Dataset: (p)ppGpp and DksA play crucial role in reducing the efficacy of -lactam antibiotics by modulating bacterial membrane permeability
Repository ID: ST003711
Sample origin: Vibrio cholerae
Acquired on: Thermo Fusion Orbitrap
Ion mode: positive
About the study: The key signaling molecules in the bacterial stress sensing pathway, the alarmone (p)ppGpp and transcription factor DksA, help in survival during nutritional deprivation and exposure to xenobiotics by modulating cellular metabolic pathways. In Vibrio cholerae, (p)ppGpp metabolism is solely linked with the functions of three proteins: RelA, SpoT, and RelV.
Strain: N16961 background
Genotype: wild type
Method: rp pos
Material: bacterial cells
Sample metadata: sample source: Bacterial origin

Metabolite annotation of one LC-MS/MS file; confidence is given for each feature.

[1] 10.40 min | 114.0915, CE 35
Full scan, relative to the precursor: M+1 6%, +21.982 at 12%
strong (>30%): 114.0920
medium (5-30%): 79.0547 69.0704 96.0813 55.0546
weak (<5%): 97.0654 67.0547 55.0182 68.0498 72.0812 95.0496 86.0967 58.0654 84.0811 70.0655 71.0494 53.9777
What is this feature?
Ion formula C6H12NO+; adduct and structure open. (p = 1.00).
Assigned peaks: 114.0920 = precursor | 97.0654 = C6H9O+ loss of NH3 | 96.0813 = C6H10N+ loss of H2O | 86.0967 = C5H12N+ loss of CO | 84.0811 = C5H10N+ loss of CH2O | 79.0547 = C6H7+ loss of H2O + NH3 | 72.0812 = C4H10N+ loss of C2H2O | 71.0494 = C4H7O+ loss of C2H5N | 70.0655 = C4H8N+ loss of C2H4O | 69.0704 = C5H9+ loss of CH3NO | 68.0498 = C4H6N+ loss of C2H6O | 67.0547 = C5H7+ loss of CH5NO | 58.0654 = C3H8N+ loss of C3H4O | 55.0546 = C4H7+ loss of C2H5NO | 55.0182 = C3H3O+ loss of C3H9N

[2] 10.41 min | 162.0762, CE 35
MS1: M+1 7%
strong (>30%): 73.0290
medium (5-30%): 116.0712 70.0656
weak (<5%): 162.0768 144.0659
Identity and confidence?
Ion formula C6H12NO4+; adduct and structure open. (p = 0.99).
Assigned peaks: 162.0768 = precursor | 116.0712 = C5H10NO2+ loss of CH2O2 | 73.0290 = C3H5O2+ loss of C3H7NO2 | 70.0656 = C4H8N+ loss of C2H4O4

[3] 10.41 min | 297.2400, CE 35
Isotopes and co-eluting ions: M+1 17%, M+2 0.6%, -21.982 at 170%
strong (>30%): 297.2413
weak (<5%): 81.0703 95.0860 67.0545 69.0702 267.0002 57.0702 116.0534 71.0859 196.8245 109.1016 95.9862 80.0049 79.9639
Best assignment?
C16H34NaO3+; most likely C16H34O3 as [M+Na]+. No structure assigned. Another ion of the same compound would help confirm this. (p = 0.92).
Assigned peaks: 297.2413 = precursor | 109.1016 = C8H13+ | 95.0860 = C7H11+ | 81.0703 = C6H9+ | 71.0859 = C5H11+ | 69.0702 = C5H9+ | 67.0545 = C5H7+ | 57.0702 = C4H9+

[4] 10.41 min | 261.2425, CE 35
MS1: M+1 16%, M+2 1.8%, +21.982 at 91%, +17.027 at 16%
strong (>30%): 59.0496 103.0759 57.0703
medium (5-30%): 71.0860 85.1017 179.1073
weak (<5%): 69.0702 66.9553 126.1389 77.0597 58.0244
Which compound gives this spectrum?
C15H33O3+; most likely C15H32O3 as [M+H]+. No structure assigned. Likely class: Organooxygen compounds. (p = 0.97).
Assigned peaks: 103.0759 = C5H11O2+ | 85.1017 = C6H13+ | 71.0860 = C5H11+ | 59.0496 = C3H7O+ | 57.0703 = C4H9+
Possible structures for C15H32O3 [M+H]+ (probability): 1-[2-(2-methoxyethoxy)ethoxy]decane, CCCCCCCCCCOCCOCCOC, p=45% | not listed, p=55%

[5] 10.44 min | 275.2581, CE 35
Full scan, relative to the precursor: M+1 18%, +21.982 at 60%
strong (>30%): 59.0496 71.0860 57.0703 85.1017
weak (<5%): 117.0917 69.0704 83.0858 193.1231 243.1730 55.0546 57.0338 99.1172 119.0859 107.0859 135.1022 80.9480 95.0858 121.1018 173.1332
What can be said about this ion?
C16H35O3+; most likely C16H34O3 as [M+H]+. No structure assigned. (p = 0.99).
Assigned peaks: 117.0917 = C6H13O2+ | 85.1017 = C6H13+ | 71.0860 = C5H11+ | 59.0496 = C3H7O+ | 57.0703 = C4H9+
Possible structures for C16H34O3 [M+H]+ (probability): 1-(1-decoxypropan-2-yloxy)propan-2-ol, CCCCCCCCCCOCC(C)OCC(C)O, p=11% | CC(C)CCCC(C)CCOCC(C)OCC(C)O (in silico), p=8% | not listed, p=81%

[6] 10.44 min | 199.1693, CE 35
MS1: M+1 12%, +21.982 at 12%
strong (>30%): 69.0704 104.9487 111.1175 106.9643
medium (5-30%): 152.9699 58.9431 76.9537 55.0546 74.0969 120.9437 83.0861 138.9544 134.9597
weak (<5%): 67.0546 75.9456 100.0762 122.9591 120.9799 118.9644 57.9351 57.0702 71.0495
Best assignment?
Ion formula C12H23O2+; adduct and structure open. (p = 1.00).
Assigned peaks: 111.1175 = C8H15+ loss of C4H8O2 | 83.0861 = C6H11+ | 69.0704 = C5H9+ | 55.0546 = C4H7+

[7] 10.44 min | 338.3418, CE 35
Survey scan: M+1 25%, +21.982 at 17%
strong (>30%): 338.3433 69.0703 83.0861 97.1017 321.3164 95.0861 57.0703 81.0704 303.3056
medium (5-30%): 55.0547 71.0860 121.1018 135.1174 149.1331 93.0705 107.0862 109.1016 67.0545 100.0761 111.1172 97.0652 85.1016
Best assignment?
C22H43NO, seen as [M+H]+: FA 22:1 amide. Belongs to fatty acid amide.
Assigned peaks: 338.3433 = precursor | 321.3164 = C22H41O+ loss of NH3 | 303.3056 = C22H39+ loss of H2O + NH3 | 149.1331 = C11H17+ | 135.1174 = C10H15+ | 121.1018 = C9H13+ | 111.1172 = C8H15+ | 109.1016 = C8H13+ | 107.0862 = C8H11+ | 100.0761 = C5H10NO+ | 97.1017 = C7H13+ | 97.0652 = C6H9O+ | 95.0861 = C7H11+ | 93.0705 = C7H9+ | 85.1016 = C6H13+ | 83.0861 = C6H11+ | 81.0704 = C6H9+ | 71.0860 = C5H11+ | 69.0703 = C5H9+ | 67.0545 = C5H7+ | 57.0703 = C4H9+ | 55.0547 = C4H7+

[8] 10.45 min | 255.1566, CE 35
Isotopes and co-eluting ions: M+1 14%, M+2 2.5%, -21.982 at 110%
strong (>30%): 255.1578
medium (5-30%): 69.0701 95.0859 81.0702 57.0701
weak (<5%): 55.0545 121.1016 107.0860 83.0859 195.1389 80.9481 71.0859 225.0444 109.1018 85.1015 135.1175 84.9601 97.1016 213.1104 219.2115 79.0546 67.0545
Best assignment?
Ion formula C12H24NaO4+; adduct and structure open. Another ion of the same compound would help confirm this. (p = 0.94).
Assigned peaks: 255.1578 = precursor | 213.1104 = C9H18NaO4+ loss of C3H6 | 195.1389 = C12H19O2+ loss of H5NaO2 | 135.1175 = C10H15+ | 121.1016 = C9H13+ | 109.1018 = C8H13+ | 107.0860 = C8H11+ | 97.1016 = C7H13+ | 95.0859 = C7H11+ | 85.1015 = C6H13+ | 83.0859 = C6H11+ | 81.0702 = C6H9+ | 79.0546 = C6H7+ | 71.0859 = C5H11+ | 69.0701 = C5H9+ | 67.0545 = C5H7+ | 57.0701 = C4H9+ | 55.0545 = C4H7+

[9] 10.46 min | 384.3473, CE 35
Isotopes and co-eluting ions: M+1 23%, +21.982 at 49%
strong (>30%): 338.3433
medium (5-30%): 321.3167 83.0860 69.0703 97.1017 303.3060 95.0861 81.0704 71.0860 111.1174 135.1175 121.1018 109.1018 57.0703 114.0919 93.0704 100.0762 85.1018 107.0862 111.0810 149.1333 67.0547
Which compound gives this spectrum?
C23H46NO3+; most likely C23H45NO3 as [M+H]+. No structure assigned. (p = 0.98).
Assigned peaks: 338.3433 = C22H44NO+ loss of CH2O2 | 321.3167 = C22H41O+ loss of CH5NO2 | 303.3060 = C22H39+ loss of CH7NO3 | 149.1333 = C11H17+ | 135.1175 = C10H15+ | 121.1018 = C9H13+ | 114.0919 = C6H12NO+ | 111.1174 = C8H15+ | 111.0810 = C7H11O+ | 109.1018 = C8H13+ | 107.0862 = C8H11+ | 100.0762 = C5H10NO+ | 97.1017 = C7H13+ | 95.0861 = C7H11+ | 93.0704 = C7H9+ | 85.1018 = C6H13+ | 83.0860 = C6H11+ | 81.0704 = C6H9+ | 71.0860 = C5H11+ | 69.0703 = C5H9+ | 67.0547 = C5H7+ | 57.0703 = C4H9+

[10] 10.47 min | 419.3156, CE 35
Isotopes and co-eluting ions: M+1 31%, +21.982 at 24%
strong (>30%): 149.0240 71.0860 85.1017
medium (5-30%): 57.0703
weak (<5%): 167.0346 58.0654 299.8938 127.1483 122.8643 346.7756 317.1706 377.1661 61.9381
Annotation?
Level 4: C26H42O4 | [M+H]+.
Assigned peaks: 149.0240 = C8H5O3+ | 85.1017 = C6H13+ | 71.0860 = C5H11+ | 57.0703 = C4H9+

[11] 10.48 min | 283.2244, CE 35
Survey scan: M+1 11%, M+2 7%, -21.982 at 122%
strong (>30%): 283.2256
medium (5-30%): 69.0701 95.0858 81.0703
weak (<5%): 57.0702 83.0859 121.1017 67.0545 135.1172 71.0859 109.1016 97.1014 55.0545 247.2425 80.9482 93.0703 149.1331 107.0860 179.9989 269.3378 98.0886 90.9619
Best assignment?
C15H32NaO3+; most likely C15H32O3 as [M+Na]+. No structure assigned. Likely class: Organooxygen compounds. Another ion of the same compound would help confirm this. (p = 0.90).
Assigned peaks: 283.2256 = precursor | 149.1331 = C11H17+ | 135.1172 = C10H15+ | 121.1017 = C9H13+ | 109.1016 = C8H13+ | 107.0860 = C8H11+ | 97.1014 = C7H13+ | 95.0858 = C7H11+ | 93.0703 = C7H9+ | 83.0859 = C6H11+ | 81.0703 = C6H9+ | 71.0859 = C5H11+ | 69.0701 = C5H9+ | 67.0545 = C5H7+ | 57.0702 = C4H9+ | 55.0545 = C4H7+

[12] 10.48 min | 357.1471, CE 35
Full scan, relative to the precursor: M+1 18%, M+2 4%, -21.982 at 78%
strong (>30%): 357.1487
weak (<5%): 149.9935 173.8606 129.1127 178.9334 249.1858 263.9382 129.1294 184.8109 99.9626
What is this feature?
No confident match or formula.

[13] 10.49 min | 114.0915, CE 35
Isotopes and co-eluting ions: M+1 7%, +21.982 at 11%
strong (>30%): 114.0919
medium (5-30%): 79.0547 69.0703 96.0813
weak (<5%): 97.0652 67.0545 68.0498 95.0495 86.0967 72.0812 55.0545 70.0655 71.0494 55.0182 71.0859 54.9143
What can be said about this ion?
Ion formula C6H12NO+; adduct and structure open. (p = 1.00).
Assigned peaks: 114.0919 = precursor | 97.0652 = C6H9O+ loss of NH3 | 96.0813 = C6H10N+ loss of H2O | 86.0967 = C5H12N+ loss of CO | 79.0547 = C6H7+ loss of H2O + NH3 | 72.0812 = C4H10N+ loss of C2H2O | 71.0859 = C5H11+ loss of HNCO | 71.0494 = C4H7O+ loss of C2H5N | 70.0655 = C4H8N+ loss of C2H4O | 69.0703 = C5H9+ loss of CH3NO | 68.0498 = C4H6N+ loss of C2H6O | 67.0545 = C5H7+ loss of CH5NO | 55.0545 = C4H7+ loss of C2H5NO | 55.0182 = C3H3O+ loss of C3H9N

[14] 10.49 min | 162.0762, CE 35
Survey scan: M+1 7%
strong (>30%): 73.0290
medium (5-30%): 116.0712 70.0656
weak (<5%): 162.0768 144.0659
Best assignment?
Ion formula C6H12NO4+; adduct and structure open. (p = 0.99).
Assigned peaks: 162.0768 = precursor | 116.0712 = C5H10NO2+ loss of CH2O2 | 73.0290 = C3H5O2+ loss of C3H7NO2 | 70.0656 = C4H8N+ loss of C2H4O4

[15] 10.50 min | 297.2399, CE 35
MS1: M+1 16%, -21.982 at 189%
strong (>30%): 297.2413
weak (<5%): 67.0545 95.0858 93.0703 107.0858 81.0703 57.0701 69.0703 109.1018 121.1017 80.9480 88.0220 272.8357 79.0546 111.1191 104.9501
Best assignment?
C16H34NaO3+; most likely C16H34O3 as [M+Na]+. No structure assigned. Another ion of the same compound would help confirm this. (p = 0.92).
Assigned peaks: 297.2413 = precursor | 121.1017 = C9H13+ | 109.1018 = C8H13+ | 107.0858 = C8H11+ | 95.0858 = C7H11+ | 93.0703 = C7H9+ | 81.0703 = C6H9+ | 79.0546 = C6H7+ | 69.0703 = C5H9+ | 67.0545 = C5H7+ | 57.0701 = C4H9+

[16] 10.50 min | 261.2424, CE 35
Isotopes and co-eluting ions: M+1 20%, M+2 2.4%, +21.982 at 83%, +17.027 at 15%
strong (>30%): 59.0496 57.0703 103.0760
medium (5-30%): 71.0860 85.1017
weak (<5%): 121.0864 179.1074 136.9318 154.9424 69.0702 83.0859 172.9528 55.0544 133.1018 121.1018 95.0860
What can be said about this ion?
C15H33O3+; most likely C15H32O3 as [M+H]+. No structure assigned. Likely class: Organooxygen compounds. (p = 0.96).
Assigned peaks: 121.0864 = C5H13O3+ | 103.0760 = C5H11O2+ | 85.1017 = C6H13+ | 71.0860 = C5H11+ | 59.0496 = C3H7O+ | 57.0703 = C4H9+
Possible structures for C15H32O3 [M+H]+ (probability): 1-[2-(2-methoxyethoxy)ethoxy]decane, CCCCCCCCCCOCCOCCOC, p=45% | not listed, p=55%

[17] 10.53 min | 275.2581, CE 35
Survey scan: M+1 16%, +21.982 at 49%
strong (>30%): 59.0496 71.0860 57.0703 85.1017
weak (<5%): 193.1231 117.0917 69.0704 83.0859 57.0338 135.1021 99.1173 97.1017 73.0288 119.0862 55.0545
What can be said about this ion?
C16H35O3+; most likely C16H34O3 as [M+H]+. No structure assigned. (p = 0.99).
Assigned peaks: 85.1017 = C6H13+ | 71.0860 = C5H11+ | 59.0496 = C3H7O+ | 57.0703 = C4H9+
Possible structures for C16H34O3 [M+H]+ (probability): 1-(1-decoxypropan-2-yloxy)propan-2-ol, CCCCCCCCCCOCC(C)OCC(C)O, p=11% | CC(C)CCCC(C)CCOCC(C)OCC(C)O (in silico), p=8% | not listed, p=81%

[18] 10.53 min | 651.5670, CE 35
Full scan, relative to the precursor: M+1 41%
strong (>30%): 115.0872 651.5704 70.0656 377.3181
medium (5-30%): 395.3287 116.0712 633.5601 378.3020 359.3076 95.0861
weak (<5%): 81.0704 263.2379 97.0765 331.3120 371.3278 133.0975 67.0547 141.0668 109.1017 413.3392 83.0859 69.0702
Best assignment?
C39H75N2O5+; most likely C39H74N2O5 as [M+H]+. No structure assigned. (p = 0.93).
Assigned peaks: 651.5704 = precursor | 633.5601 = C39H73N2O4+ loss of H2O | 395.3287 = C23H43N2O3+ | 378.3020 = C23H40NO3+ | 377.3181 = C23H41N2O2+ | 116.0712 = C5H10NO2+ | 115.0872 = C5H11N2O+ | 95.0861 = C7H11+ | 81.0704 = C6H9+ | 70.0656 = C4H8N+
Possible structures for C39H74N2O5 [M+H]+ (probability): CCCCCCC=CCCCCCCCC(CC(=O)NC(CCCN)C(=O)O)OC(=O)CCCCCCCCCCCCCCC (in silico), p=13% | CCCCCCCCC=CC(CCCCCCC(=O)NC(CCCN)C(=O)O)OC(=O)CCCCCCCCCCCCCCC, p=6% | not listed, p=81%

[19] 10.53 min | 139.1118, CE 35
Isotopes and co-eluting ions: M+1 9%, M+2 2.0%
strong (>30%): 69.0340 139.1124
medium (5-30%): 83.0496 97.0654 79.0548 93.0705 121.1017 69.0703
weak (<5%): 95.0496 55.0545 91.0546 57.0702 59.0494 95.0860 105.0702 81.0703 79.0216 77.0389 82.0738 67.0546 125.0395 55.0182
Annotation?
Putatively Isophorone (C9H14O, [M+H]+): CC1=CC(=O)CC(C)(C)C1. Class: Organic oxygen compounds > Organooxygen compounds.
Assigned peaks: 139.1124 = precursor | 121.1017 = C9H13+ loss of H2O | 105.0702 = C8H9+ loss of CH6O | 97.0654 = C6H9O+ loss of C3H6 | 95.0860 = C7H11+ loss of C2H4O | 95.0496 = C6H7O+ loss of C3H8 | 93.0705 = C7H9+ loss of C2H6O | 91.0546 = C7H7+ loss of C2H8O | 83.0496 = C5H7O+ loss of C4H8 | 81.0703 = C6H9+ loss of C3H6O | 79.0548 = C6H7+ loss of C3H8O | 77.0389 = C6H5+ loss of C3H10O | 69.0340 = C4H5O+ loss of C5H10 | 67.0546 = C5H7+ loss of C4H8O | 55.0545 = C4H7+ loss of C5H8O

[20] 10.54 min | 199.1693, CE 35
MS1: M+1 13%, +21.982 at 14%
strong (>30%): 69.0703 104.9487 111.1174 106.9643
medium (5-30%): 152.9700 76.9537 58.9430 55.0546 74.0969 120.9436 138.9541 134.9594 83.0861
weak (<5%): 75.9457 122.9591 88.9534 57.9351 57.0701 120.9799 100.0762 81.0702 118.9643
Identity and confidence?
Ion formula C12H23O2+; adduct and structure open. (p = 1.00).
Assigned peaks: 111.1174 = C8H15+ loss of C4H8O2 | 83.0861 = C6H11+ | 69.0703 = C5H9+ | 55.0546 = C4H7+
